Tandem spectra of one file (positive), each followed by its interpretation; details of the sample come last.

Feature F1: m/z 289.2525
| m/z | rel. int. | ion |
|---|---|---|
| 289.2520 | 999 | precursor |
| 81.0705 | 895 | C6H9+ |
| 95.0860 | 610 | C7H11+ (C13H22O lost) |
| 105.0702 | 574 | C8H9+ (C12H24O lost) |
| 69.0706 | 539 | C5H9+ |
| 119.0857 | 524 | C9H11+ (C11H22O lost) |
| 93.0704 | 512 | C7H9+ (C13H24O lost) |
| 107.0859 | 486 | C8H11+ (C12H22O lost) |
| 161.1324 | 427 | C12H17+ (C8H16O lost) |
| 147.1167 | 390 | C11H15+ (C9H18O lost) |
| 109.1014 | 374 | C8H13+ (C12H20O lost) |
| 121.1013 | 337 | C9H13+ (C11H20O lost) |
| 133.1013 | 337 | C10H13+ (C10H20O lost) |
| 67.0550 | 304 | C5H7+ |
| 159.1168 | 296 | C12H15+ (C8H18O lost) |
| 55.0551 | 292 | C4H7+ |
| 91.0547 | 267 | C7H7+ (C13H26O lost) |
| 79.0548 | 237 | C6H7+ |
| 135.1169 | 220 | C10H15+ (C10H18O lost) |
| 145.1011 | 213 | C11H13+ (C9H20O lost) |
| 149.1324 | 199 | C11H17+ (C9H16O lost) |
| 131.0855 | 189 | C10H11+ (C10H22O lost) |
The ion is C20H33O+. Likely class: Prenol lipids. (p = 1.00). Energy setting: 27.5.

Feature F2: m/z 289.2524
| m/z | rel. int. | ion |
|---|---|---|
| 289.2526 | 999 | precursor |
| 81.0706 | 962 | C6H9+ |
| 95.0860 | 883 | C7H11+ (C13H22O lost) |
| 107.0859 | 843 | C8H11+ (C12H22O lost) |
| 93.0704 | 776 | C7H9+ (C13H24O lost) |
| 109.1016 | 621 | C8H13+ (C12H20O lost) |
| 121.1015 | 604 | C9H13+ (C11H20O lost) |
| 105.0703 | 564 | C8H9+ (C12H24O lost) |
| 119.0858 | 485 | C9H11+ (C11H22O lost) |
| 135.1168 | 460 | C10H15+ (C10H18O lost) |
| 67.0550 | 443 | C5H7+ |
| 69.0707 | 422 | C5H9+ |
| 149.1329 | 419 | C11H17+ (C9H16O lost) |
| 123.1171 | 410 | C9H15+ (C11H18O lost) |
| 91.0547 | 400 | C7H7+ (C13H26O lost) |
| 163.1482 | 373 | C12H19+ (C8H14O lost) |
| 79.0549 | 356 | C6H7+ |
| 133.1016 | 338 | C10H13+ (C10H20O lost) |
| 159.1168 | 285 | C12H15+ (C8H18O lost) |
| 147.1172 | 264 | C11H15+ (C9H18O lost) |
| 161.1327 | 248 | C12H17+ (C8H16O lost) |
| 137.1323 | 245 | C10H17+ (C10H16O lost) |
The ion is C20H33O+. Likely class: Prenol lipids. (p = 1.00). Energy setting: 27.5.

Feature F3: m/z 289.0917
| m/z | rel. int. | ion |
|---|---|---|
| 127.0391 | 999 | C6H7O3+ (C6H10O5 lost) |
| 85.0290 | 66 | C4H5O2+ |
| 97.0291 | 28 |  |
| 69.0343 | 27 |  |
| 119.0191 | 25 |  |
| 289.0883 | 23 |  |
| 128.0425 | 18 |  |
| 109.0288 | 17 |  |
| 161.0290 | 17 |  |
| 200.0448 | 17 |  |
| 73.0291 | 13 |  |
| 81.0344 | 12 |  |
| 191.0389 | 12 |  |
| 56.9655 | 11 |  |
| 98.9758 | 11 |  |
| 61.0292 | 10 |  |
| 137.0294 | 10 |  |
The ion is C12H17O8+. (p = 1.00). Energy setting: 27.5.

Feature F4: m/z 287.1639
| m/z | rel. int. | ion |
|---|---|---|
| 287.1642 | 999 | precursor |
| 241.1585 | 646 | C17H21O+ (CH2O2 lost) |
| 269.1541 | 642 | C18H21O2+ (H2O lost) |
| 121.0650 | 509 | C8H9O+ (C10H14O2 lost) |
| 185.0962 | 470 | C13H13O+ (C5H10O2 lost) |
| 143.0860 | 390 | C11H11+ (C7H12O3 lost) |
| 129.0703 | 380 | C10H9+ (C8H14O3 lost) |
| 203.1063 | 355 | C13H15O2+ (C5H8O lost) |
| 107.0497 | 347 | C7H7O+ (C11H16O2 lost) |
| 111.0443 | 340 | C6H7O2+ (C12H16O lost) |
| 199.1120 | 304 | C14H15O+ (C4H8O2 lost) |
| 145.0647 | 293 | C10H9O+ (C8H14O2 lost) |
| 69.8994 | 289 |  |
| 157.0651 | 289 | C11H9O+ (C7H14O2 lost) |
| 157.1012 | 274 | C12H13+ (C6H10O3 lost) |
| 171.0806 | 267 | C12H11O+ (C6H12O2 lost) |
| 227.1425 | 267 | C16H19O+ (C2H4O2 lost) |
| 93.0703 | 229 | C7H9+ (C11H14O3 lost) |
| 159.0807 | 211 | C11H11O+ (C7H12O2 lost) |
| 79.0548 | 208 | C6H7+ |
| 167.0855 | 206 | C13H11+ (C5H12O3 lost) |
| 55.0550 | 205 | C4H7+ |
The ion is C18H23O3+. (p = 1.00). Energy setting: 27.5.

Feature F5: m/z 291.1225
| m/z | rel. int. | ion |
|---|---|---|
| 175.0753 | 999 | C11H11O2+ (C5H8O3 lost) |
| 151.0754 | 890 | C9H11O2+ (C7H8O3 lost) |
| 291.1247 | 782 | precursor |
| 81.0342 | 521 | C5H5O+ |
| 111.0443 | 420 | C6H7O2+ (C10H12O3 lost) |
| 85.0291 | 417 | C4H5O2+ |
| 273.1121 | 376 | C16H17O4+ (H2O lost) |
| 193.0862 | 306 | C11H13O3+ (C5H6O2 lost) |
| 245.0808 | 292 | C14H13O4+ (C2H6O lost) |
| 177.0911 | 291 | C11H13O2+ (C5H6O3 lost) |
| 229.0856 | 290 | C14H13O3+ (C2H6O2 lost) |
| 115.0544 | 283 | C9H7+ (C7H12O5 lost) |
| 145.0646 | 282 | C10H9O+ (C6H10O4 lost) |
| 129.0700 | 264 | C10H9+ (C6H10O5 lost) |
| 201.0908 | 249 | C13H13O2+ (C3H6O3 lost) |
| 217.0854 | 235 | C13H13O3+ (C3H6O2 lost) |
| 189.0912 | 217 | C12H13O2+ (C4H6O3 lost) |
| 195.0808 | 216 | C14H11O+ (C2H8O4 lost) |
| 161.0596 | 215 | C10H9O2+ (C6H10O3 lost) |
| 131.0490 | 210 | C9H7O+ (C7H12O4 lost) |
| 157.0648 | 208 | C11H9O+ (C5H10O4 lost) |
| 149.0599 | 203 | C9H9O2+ (C7H10O3 lost) |
The ion is C16H19O5+. (p = 0.99). Energy setting: 27.5.

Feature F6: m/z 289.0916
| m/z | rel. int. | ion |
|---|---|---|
| 127.0392 | 999 | C6H7O3+ (C6H10O5 lost) |
| 85.0290 | 44 | C4H5O2+ |
| 69.9918 | 33 |  |
| 97.0287 | 14 |  |
| 69.0342 | 12 |  |
| 53.0393 | 10 |  |
| 128.0423 | 10 |  |
The ion is C12H17O8+. (p = 1.00). Energy setting: 27.5.

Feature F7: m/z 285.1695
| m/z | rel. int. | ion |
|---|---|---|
| 147.1169 | 999 | C11H15+ (C4H10O5 lost) |
| 229.1434 | 827 | C12H21O4+ (C3H4O lost) |
| 81.0705 | 625 | C6H9+ |
| 91.0548 | 429 | C7H7+ (C8H18O5 lost) |
| 165.1276 | 429 | C11H17O+ (C4H8O4 lost) |
| 105.0703 | 425 | C8H9+ (C7H16O5 lost) |
| 119.0858 | 414 | C9H11+ (C6H14O5 lost) |
| 67.0550 | 289 | C5H7+ |
| 157.1013 | 279 | C12H13+ (C3H12O5 lost) |
| 123.1170 | 257 | C9H15+ (C6H10O5 lost) |
| 175.1117 | 256 | C12H15O+ (C3H10O4 lost) |
| 153.0183 | 233 | C7H5O4+ (C8H20O lost) |
| 79.0549 | 204 | C6H7+ |
| 93.0704 | 204 | C7H9+ (C8H16O5 lost) |
| 121.1014 | 202 | C9H13+ (C6H12O5 lost) |
| 69.0707 | 191 | C5H9+ |
| 285.1682 | 190 | precursor |
| 129.0701 | 176 | C10H9+ (C5H16O5 lost) |
| 133.1013 | 176 | C10H13+ (C5H12O5 lost) |
| 95.0860 | 171 | C7H11+ (C8H14O5 lost) |
| 57.0344 | 162 | C3H5O+ |
| 97.0654 | 161 | C6H9O+ (C9H16O4 lost) |
The ion is C15H25O5+. (p = 0.99). Energy setting: 27.5.

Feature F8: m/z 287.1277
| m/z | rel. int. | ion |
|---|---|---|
| 195.0805 | 999 | C14H11O+ (C3H8O3 lost) |
| 227.1066 | 958 | C15H15O2+ (C2H4O2 lost) |
| 167.0856 | 754 | C13H11+ (C4H8O4 lost) |
| 255.1016 | 680 | C16H15O3+ (CH4O lost) |
| 137.0597 | 406 | C8H9O2+ (C9H10O2 lost) |
| 163.0754 | 368 | C10H11O2+ (C7H8O2 lost) |
| 287.1277 | 315 | precursor |
| 223.0751 | 313 | C15H11O2+ (C2H8O2 lost) |
| 152.0620 | 277 | C12H8+• |
| 149.0597 | 257 | C9H9O2+ (C8H10O2 lost) |
| 135.0804 | 244 | C9H11O+ (C8H8O3 lost) |
| 151.0753 | 227 | C9H11O2+ (C8H8O2 lost) |
| 165.0699 | 217 | C13H9+ (C4H10O4 lost) |
| 121.0649 | 206 | C8H9O+ (C9H10O3 lost) |
| 166.0779 | 202 | C13H10+• |
| 197.0596 | 198 | C13H9O2+ (C4H10O2 lost) |
| 212.0831 | 188 | C14H12O2+• |
| 103.0545 | 115 | C8H7+ (C9H12O4 lost) |
| 91.0548 | 107 | C7H7+ (C10H12O4 lost) |
| 194.0723 | 99 |  |
| 209.0960 | 99 | C15H13O+ (C2H6O3 lost) |
| 131.0492 | 97 | C9H7O+ (C8H12O3 lost) |
C17H19O4+; most likely C17H18O4 as [M+H]+. No structure assigned. Likely class: Stilbenes. (p = 0.95). Energy setting: 27.5.

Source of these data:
Species named by the depositors: Triadica sebifera
MS platform: Q Exactive
Title: Reference metabolome of Triadica sebifera, several tissues, redundant spectra removed
